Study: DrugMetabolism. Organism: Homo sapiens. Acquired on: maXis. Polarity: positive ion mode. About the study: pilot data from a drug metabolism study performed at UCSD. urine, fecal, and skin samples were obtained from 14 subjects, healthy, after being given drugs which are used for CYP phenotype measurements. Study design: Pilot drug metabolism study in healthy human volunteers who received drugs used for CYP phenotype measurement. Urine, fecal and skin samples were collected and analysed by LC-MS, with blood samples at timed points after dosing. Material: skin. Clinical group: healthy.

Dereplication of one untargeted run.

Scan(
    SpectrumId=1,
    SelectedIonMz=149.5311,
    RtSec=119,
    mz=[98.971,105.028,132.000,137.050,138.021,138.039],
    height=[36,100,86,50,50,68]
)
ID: Not annotated.

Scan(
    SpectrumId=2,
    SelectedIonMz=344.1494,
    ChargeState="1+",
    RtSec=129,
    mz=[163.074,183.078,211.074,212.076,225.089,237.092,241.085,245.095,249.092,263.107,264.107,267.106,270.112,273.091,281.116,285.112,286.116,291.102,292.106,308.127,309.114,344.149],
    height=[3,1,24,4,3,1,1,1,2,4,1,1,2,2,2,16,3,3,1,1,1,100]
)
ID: Composition C19H22NO5+; not identified further.

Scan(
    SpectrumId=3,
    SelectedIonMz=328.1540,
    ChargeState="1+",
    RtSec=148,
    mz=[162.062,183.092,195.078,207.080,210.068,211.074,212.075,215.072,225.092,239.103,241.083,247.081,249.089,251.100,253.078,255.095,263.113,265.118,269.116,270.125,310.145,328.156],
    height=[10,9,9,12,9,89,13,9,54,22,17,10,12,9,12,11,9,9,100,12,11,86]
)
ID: Composition C19H22NO4+; not identified further.
Candidates for C19H18O4 [M+NH4]+, with the chance of each: O=C1CCc2ccc(O)c(c2)-c2cc(ccc2O)CCC2OC12 (0.08); O=C1Cc2ccc(O)c(c2)-c2cc(ccc2O)CCCC2OC12 (0.04); other (0.88)

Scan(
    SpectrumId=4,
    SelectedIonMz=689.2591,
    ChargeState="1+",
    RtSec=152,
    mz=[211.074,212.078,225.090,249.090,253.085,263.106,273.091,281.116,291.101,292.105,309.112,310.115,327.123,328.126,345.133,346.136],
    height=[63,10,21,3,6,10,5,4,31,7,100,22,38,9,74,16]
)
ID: Composition C38H41O12+; not identified further.

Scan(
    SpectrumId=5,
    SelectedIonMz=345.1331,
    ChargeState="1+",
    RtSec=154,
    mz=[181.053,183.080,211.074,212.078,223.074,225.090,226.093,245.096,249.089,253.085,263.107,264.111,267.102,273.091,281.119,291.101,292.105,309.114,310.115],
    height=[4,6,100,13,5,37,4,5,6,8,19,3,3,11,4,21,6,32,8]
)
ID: Ion C19H21O6+, likely [M+H]+ of C19H20O6; structure open.
Candidates for C19H20O6 [M+H]+, with the chance of each: carpinontriol B, O=C1CCc2ccc(O)c(c2)-c2cc(ccc2O)CC(O)C(O)C1O (0.13); Carpinontriol A, O=C1CC(O)C(O)Cc2ccc(O)c(c2)-c2cc(ccc2O)CC1O (0.11); O=C1CC(O)Cc2ccc(O)c(c2)-c2cc(ccc2O)CC(O)C1O (0.04); other (0.72)

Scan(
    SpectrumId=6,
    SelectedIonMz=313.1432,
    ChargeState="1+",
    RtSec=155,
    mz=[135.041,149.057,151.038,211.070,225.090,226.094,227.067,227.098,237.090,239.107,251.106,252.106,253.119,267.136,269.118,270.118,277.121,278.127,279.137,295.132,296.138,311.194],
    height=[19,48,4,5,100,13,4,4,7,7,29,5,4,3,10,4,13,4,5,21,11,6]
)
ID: Composition C19H21O4+; not identified further.
Candidates for C19H20O4 [M+H]+, with the chance of each: O=C1CCc2ccc(cc2)Oc2cc(ccc2O)CCC(O)C1 (0.11); other (0.89)

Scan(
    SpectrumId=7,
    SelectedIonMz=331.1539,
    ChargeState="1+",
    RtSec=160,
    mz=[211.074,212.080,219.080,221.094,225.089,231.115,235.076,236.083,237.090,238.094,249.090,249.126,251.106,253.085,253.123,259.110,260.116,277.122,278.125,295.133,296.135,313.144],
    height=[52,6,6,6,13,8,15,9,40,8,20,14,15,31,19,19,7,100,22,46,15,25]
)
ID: Composition C19H23O5+; not identified further.

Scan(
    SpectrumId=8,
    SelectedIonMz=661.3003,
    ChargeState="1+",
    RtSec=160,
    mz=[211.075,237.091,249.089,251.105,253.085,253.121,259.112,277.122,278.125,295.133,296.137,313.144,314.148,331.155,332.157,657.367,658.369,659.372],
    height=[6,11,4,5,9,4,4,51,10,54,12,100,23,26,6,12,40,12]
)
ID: Fragments: 313.144 C19H21O4+, 295.133 C19H19O3+, 277.122 C19H17O2+, 253.085 C16H13O3+, 237.091 C16H13O2+, 211.075 C14H11O2+. Composition C38H45O10+; not identified further.

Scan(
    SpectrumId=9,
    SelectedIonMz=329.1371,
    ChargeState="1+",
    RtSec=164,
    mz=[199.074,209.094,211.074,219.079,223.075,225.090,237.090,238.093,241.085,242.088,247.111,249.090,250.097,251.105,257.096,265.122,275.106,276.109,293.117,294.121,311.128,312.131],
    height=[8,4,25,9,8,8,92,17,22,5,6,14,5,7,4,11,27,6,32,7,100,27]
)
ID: Composition C19H21O5+; not identified further.

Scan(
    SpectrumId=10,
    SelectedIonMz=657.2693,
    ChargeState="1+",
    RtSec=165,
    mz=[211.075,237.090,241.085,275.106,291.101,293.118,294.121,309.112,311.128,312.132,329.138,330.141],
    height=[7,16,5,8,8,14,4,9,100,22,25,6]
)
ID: Fragments: 329.138 C19H21O5+, 311.128 C19H19O4+, 237.090 C16H13O2+. Composition C38H41O10+; not identified further.

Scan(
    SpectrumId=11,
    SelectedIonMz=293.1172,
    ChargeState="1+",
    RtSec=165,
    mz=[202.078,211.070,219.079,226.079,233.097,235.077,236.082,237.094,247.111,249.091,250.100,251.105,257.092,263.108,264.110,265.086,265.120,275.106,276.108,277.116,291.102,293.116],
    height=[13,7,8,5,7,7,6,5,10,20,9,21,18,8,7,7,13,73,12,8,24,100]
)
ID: Assigned ions: 275.106 C19H15O2+, 251.105 C17H15O2+, 249.091 C17H13O2+. Composition C19H17O3+; not identified further.

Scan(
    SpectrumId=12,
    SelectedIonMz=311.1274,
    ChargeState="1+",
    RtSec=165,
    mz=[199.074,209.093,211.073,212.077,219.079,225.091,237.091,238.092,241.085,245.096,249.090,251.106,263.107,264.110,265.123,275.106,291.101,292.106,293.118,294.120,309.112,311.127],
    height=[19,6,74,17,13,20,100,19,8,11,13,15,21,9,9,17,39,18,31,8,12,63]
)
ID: Main product ions: 237.091 C16H13O2+, 211.073 C14H11O2+. Composition C19H19O4+; not identified further. Possibly an in-source product of 9.

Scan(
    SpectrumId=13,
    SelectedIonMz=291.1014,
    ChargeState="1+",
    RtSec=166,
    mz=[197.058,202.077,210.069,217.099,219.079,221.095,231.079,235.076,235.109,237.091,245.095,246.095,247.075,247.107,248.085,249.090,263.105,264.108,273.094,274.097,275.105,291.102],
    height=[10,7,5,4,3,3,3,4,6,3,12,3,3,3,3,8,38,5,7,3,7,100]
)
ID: Fragments: 263.105 C18H15O2+, 249.090 C17H13O2+, 245.095 C18H13O+, 235.109 C17H15O+, 217.099 C17H13+, 197.058 C13H9O2+. Composition C19H15O3+; not identified further.

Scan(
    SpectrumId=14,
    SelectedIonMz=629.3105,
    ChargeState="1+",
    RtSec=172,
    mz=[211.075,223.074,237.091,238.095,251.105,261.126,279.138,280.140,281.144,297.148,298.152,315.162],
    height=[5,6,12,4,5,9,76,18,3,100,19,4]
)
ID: Composition C38H45O8+; not identified further.

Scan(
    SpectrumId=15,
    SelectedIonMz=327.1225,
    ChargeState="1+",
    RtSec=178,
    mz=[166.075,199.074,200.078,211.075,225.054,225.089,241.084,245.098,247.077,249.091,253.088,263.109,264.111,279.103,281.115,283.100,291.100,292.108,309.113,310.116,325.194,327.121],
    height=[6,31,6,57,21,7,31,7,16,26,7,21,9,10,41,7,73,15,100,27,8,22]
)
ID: Fragments: 309.113 C19H17O4+, 291.100 C19H15O3+. Composition C19H19O5+; not identified further.

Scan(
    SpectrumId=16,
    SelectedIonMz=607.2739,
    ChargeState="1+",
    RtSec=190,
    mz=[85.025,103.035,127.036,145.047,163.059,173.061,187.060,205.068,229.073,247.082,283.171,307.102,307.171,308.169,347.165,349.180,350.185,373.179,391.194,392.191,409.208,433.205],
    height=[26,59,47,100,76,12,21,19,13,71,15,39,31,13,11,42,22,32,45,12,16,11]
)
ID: Ion C31H43O12+, likely [M+H]+ of C31H42O12; structure open.

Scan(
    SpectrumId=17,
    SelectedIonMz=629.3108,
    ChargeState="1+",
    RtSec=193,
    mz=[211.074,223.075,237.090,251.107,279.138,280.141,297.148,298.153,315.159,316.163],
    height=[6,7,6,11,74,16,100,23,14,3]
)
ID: Fragment formulas: 315.159 C19H23O4+, 297.148 C19H21O3+, 279.138 C19H19O2+, 251.107 C17H15O2+. Composition C38H45O8+; not identified further.

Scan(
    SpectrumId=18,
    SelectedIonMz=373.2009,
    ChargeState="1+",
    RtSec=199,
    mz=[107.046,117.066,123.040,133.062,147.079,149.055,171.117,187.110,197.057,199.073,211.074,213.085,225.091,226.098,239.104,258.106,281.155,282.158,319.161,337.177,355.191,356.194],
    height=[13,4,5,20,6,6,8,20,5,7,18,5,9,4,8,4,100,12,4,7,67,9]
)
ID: Fragment formulas: 355.191 C22H27O4+, 281.155 C19H21O2+. Ion C22H29O5+, likely [M+H]+ of C22H28O5; structure open.

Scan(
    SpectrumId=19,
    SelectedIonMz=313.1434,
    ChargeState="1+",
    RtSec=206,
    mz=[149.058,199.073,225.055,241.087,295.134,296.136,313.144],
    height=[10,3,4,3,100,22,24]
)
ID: Ion C19H21O4+, likely [M+H]+ of C19H20O4; structure open.

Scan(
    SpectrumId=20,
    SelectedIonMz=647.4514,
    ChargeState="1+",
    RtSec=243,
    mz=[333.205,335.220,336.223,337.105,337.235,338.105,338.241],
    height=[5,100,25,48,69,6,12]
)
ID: Composition C36H64NaO8+; not identified further.
